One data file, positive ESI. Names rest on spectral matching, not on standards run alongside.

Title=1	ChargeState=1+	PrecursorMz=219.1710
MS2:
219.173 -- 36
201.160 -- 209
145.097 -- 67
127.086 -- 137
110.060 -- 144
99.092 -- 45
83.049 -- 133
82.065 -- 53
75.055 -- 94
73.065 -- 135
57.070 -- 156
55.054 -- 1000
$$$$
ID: Ion C10H23N2O3+, likely [M+H]+ of C10H22N2O3; structure open. (p = 0.91). tR 4.6 min.
Annotated peaks: 201.160 C10H21N2O2+ | 145.097 C6H13N2O2+ | 110.060 C6H8NO+ | 99.092 C5H11N2+ | 83.049 C5H7O+ | 82.065 C5H8N+ | 75.055 C2H7N2O+ | 73.065 C4H9O+ | 57.070 C4H9+ | 55.054 C4H7+

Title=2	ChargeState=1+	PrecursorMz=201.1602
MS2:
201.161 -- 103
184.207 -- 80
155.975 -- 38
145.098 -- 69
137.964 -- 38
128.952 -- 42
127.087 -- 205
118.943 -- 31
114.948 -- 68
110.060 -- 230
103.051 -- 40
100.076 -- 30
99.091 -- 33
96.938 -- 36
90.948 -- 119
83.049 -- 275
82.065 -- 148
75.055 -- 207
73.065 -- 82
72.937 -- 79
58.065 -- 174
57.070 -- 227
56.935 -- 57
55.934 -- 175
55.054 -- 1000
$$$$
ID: Ion formula C10H21N2O2+; adduct and structure open. (p = 0.96). tR 4.6 min.
Annotated peaks: 201.161 precursor | 145.098 C6H13N2O2+ | 127.087 C6H11N2O+ | 110.060 C6H8NO+ | 103.051 C3H7N2O2+ | 83.049 C5H7O+ | 82.065 C5H8N+ | 75.055 C2H7N2O+ | 73.065 C4H9O+ | 58.065 C3H8N+ | 57.070 C4H9+ | 55.054 C4H7+

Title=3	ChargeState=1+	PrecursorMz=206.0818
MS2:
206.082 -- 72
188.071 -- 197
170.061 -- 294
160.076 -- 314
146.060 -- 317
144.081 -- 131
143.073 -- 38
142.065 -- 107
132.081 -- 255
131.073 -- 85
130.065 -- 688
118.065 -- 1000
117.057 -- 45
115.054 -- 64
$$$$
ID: C11H11NO3, seen as [M+H]+. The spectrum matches Indolelactic acid, O=C(O)C(O)Cc1c[nH]c2ccccc12 (MSI level 2). Class: Organoheterocyclic compounds > Indoles and derivatives. tR 4.5 min.
Annotated peaks: 206.082 precursor | 188.071 C11H10NO2+ | 170.061 C11H8NO+ | 160.076 C10H10NO+ | 146.060 C9H8NO+ | 144.081 C10H10N+ | 142.065 C10H8N+ | 132.081 C9H10N+ from *Cc1c[nH]c2ccccc12 | 130.065 C9H8N+ indolylmethyl (quinolinium) | 118.065 C8H8N+ from *c1c[nH]c2ccccc12 | 115.054 C9H7+

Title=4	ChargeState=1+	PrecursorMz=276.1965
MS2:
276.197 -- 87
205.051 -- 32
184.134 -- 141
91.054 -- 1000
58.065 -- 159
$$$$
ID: Ion formula C17H26NO2+; adduct and structure open. Class: Benzene and substituted derivatives. (p = 0.98). tR 4.2 min.
Annotated peaks: 276.197 precursor | 184.134 C10H18NO2+ | 91.054 C7H7+ | 58.065 C3H8N+

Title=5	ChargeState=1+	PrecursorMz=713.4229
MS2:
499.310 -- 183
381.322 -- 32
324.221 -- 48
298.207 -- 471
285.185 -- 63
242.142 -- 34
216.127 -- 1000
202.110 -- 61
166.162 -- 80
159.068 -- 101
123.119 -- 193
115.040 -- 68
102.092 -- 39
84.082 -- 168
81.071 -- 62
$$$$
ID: No confident match or formula. tR 4.4 min.

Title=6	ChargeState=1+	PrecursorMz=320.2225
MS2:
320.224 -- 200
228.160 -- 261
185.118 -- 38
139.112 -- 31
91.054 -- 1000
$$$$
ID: Ion formula C19H30NO3+; adduct and structure open. (p = 1.00). tR 4.3 min.
Annotated peaks: 320.224 precursor | 91.054 C7H7+

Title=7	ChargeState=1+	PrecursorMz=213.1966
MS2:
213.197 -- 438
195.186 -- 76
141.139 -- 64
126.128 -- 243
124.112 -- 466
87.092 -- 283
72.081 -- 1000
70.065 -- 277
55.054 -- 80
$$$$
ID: Ion C12H25N2O+, likely [M+H]+ of C12H24N2O; structure open. (p = 0.84). tR 4.6 min.
Annotated peaks: 213.197 precursor | 195.186 C12H23N2+ | 141.139 C8H17N2+ | 126.128 C8H16N+ | 124.112 C8H14N+ | 87.092 C4H11N2+ | 72.081 C4H10N+ | 70.065 C4H8N+ | 55.054 C4H7+

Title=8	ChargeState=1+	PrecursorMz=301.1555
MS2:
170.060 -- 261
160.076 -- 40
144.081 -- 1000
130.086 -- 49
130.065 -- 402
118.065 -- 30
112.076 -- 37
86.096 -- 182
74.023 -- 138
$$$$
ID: Ion formula C17H21N2O3+; adduct and structure open. (p = 0.99). tR 4.4 min.
Annotated peaks: 170.060 C11H8NO+ | 144.081 C10H10N+ | 130.086 C6H12NO2+ | 130.065 C9H8N+ | 86.096 C5H12N+ | 74.023 C2H4NO2+

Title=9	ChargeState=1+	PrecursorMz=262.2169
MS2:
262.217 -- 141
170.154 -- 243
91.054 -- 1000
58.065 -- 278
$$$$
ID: Ion formula C17H28NO+; adduct and structure open. Class: Benzene and substituted derivatives. (p = 0.97). tR 4.5 min.
Annotated peaks: 262.217 precursor | 170.154 C10H20NO+ | 91.054 C7H7+ | 58.065 C3H8N+
Possible structures for C17H28NO [M]+ (probability): CC(=O)CCCCCC[N+](C)(C)Cc1ccccc1 (in silico), p=0.10 | CCCCCCC(=O)C[N+](C)(C)Cc1ccccc1 (in silico), p=0.06 | none of these, p=0.84

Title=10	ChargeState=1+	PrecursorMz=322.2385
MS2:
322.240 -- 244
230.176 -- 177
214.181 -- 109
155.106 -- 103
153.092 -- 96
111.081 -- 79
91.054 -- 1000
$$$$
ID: Ion formula C19H32NO3+; adduct and structure open. (p = 1.00). tR 4.5 min.
Annotated peaks: 322.240 precursor | 214.181 C12H24NO2+ | 155.106 C9H15O2+ | 153.092 C9H13O2+ | 111.081 C7H11O+ | 91.054 C7H7+

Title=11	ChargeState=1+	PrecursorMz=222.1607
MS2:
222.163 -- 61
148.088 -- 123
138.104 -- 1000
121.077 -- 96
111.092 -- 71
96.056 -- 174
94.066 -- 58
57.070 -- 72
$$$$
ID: Ion C12H20N3O+, likely [M+H]+ of C12H19N3O; structure open. (p = 0.97). tR 4.6 min.
Annotated peaks: 222.163 precursor | 148.088 C10H12O+• | 121.077 C7H9N2+ | 111.092 C6H11N2+ | 96.056 C4H6N3+ | 94.066 C6H8N+ | 57.070 C4H9+

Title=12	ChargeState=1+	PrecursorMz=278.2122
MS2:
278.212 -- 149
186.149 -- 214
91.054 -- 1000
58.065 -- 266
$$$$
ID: Ion C17H28NO2+, likely [M]+ of C17H28NO2; structure open. Class: Benzene and substituted derivatives. (p = 0.91). tR 4.5 min.
Annotated peaks: 278.212 precursor | 186.149 C10H20NO2+ | 91.054 C7H7+ | 58.065 C3H8N+
Possible structures for C17H28NO2 [M]+ (probability): C[N+](C)(CCCCCCCC(=O)O)Cc1ccccc1 (in silico), p=0.24 | none of these, p=0.76

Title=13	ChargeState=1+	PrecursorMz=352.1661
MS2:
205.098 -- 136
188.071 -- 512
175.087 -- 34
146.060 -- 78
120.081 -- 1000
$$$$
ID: H-phe-trp-oh, C20H21N3O3, [M+H]+, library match (level 2). SMILES NC(Cc1ccccc1)C(=O)NC(Cc1c[nH]c2ccccc12)C(=O)O. tR 4.4 min.
Annotated peaks: 205.098 C11H13N2O2+ from *NC(Cc1c[nH]c2ccccc12)C(=O)O | 188.071 C11H10NO2+ from *C(Cc1c[nH]c2ccccc12)C(=O)O | 175.087 C10H11N2O+ | 146.060 C9H8NO+ | 120.081 C8H10N+ phenylalanine immonium

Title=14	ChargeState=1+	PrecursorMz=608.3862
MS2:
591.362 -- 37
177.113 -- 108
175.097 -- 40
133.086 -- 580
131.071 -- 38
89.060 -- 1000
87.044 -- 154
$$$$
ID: Tentative: HO-PEG13-OH (C26H54O14, [M+NH4]+), OCCOCCOCCOCCOCCOCCOCCOCCOCCOCCOCCOCCOCCO, or a close isomer. tR 4.3 min.
Annotated peaks: 177.113 C8H17O4+ | 133.086 C6H13O3+ | 89.060 C4H9O2+ | 87.044 C4H7O2+

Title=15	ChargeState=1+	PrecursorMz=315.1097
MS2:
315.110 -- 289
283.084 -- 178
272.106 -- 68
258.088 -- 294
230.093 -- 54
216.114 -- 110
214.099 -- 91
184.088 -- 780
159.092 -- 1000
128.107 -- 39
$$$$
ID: Ion C15H15N4O4+, likely [M+H]+ of C15H14N4O4; structure open. Class: Pteridines and derivatives. (p = 0.96). tR 4.7 min.
Annotated peaks: 315.110 precursor | 230.093 C12H12N3O2+ | 216.114 C12H14N3O+ | 184.088 C11H10N3+ | 159.092 C10H11N2+

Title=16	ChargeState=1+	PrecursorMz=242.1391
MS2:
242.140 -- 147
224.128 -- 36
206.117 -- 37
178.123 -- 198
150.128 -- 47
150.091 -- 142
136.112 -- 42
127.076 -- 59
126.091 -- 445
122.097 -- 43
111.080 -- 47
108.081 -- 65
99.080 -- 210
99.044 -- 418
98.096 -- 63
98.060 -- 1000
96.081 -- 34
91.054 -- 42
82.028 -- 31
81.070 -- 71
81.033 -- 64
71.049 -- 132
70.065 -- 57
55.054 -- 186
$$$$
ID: Ion C12H20NO4+, likely [M+H]+ of C12H19NO4; structure open. (p = 0.89). tR 4.4 min.
Annotated peaks: 242.140 precursor | 178.123 C11H16NO+ | 150.128 C10H16N+ | 150.091 C9H12NO+ | 136.112 C9H14N+ | 127.076 C7H11O2+ | 126.091 C7H12NO+ | 122.097 C8H12N+ | 111.080 C7H11O+ | 108.081 C7H10N+ | 99.080 C6H11O+ | 99.044 C5H7O2+ | 98.096 C6H12N+ | 98.060 C5H8NO+ | 91.054 C7H7+ | 81.070 C6H9+ | 81.033 C5H5O+ | 71.049 C4H7O+ | 70.065 C4H8N+ | 55.054 C4H7+

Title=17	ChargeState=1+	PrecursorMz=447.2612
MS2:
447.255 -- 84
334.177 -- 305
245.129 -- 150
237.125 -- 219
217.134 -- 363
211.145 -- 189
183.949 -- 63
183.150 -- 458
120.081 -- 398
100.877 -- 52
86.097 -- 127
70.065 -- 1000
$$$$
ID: Ion C23H35N4O5+, likely [M+H]+ of C23H34N4O5; structure open. Class: Polypeptides. (p = 0.97). tR 4.4 min.
Annotated peaks: 447.255 precursor | 334.177 C19H26O5+• | 245.129 C14H17N2O2+ | 217.134 C13H17N2O+ | 183.150 C10H19N2O+ | 120.081 C8H10N+ | 86.097 C5H12N+ | 70.065 C4H8N+
Possible structures for C23H34N4O5 [M+H]+ (probability): CC(C)CC(NC(=O)C1CCCN1C(=O)C(N)Cc1ccccc1)C(=O)NC(C)C(=O)O (in silico), p=0.15 | CCC(C)C(NC(=O)C1CCCN1C(=O)C(N)Cc1ccccc1)C(=O)NC(C)C(=O)O (in silico), p=0.05 | none of these, p=0.80

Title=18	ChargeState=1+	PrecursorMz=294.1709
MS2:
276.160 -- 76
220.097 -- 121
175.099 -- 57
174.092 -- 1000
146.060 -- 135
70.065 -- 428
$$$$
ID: Ion formula probably C16H24NO4+. (p = 0.80). tR 4.6 min.
Annotated peaks: 276.160 C16H22NO3+ | 220.097 C12H14NO3+ | 174.092 C11H12NO+ | 146.060 C9H8NO+ | 70.065 C4H8N+

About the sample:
Source: Burkholderia
Instrument: Orbitrap ID-X
Study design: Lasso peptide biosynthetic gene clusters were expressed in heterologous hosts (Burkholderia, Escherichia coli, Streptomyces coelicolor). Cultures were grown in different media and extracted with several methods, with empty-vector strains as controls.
This injection: extract: butanol; genotype: empty vector control; method: Orbitrap ID-X LC-MS/MS
Project: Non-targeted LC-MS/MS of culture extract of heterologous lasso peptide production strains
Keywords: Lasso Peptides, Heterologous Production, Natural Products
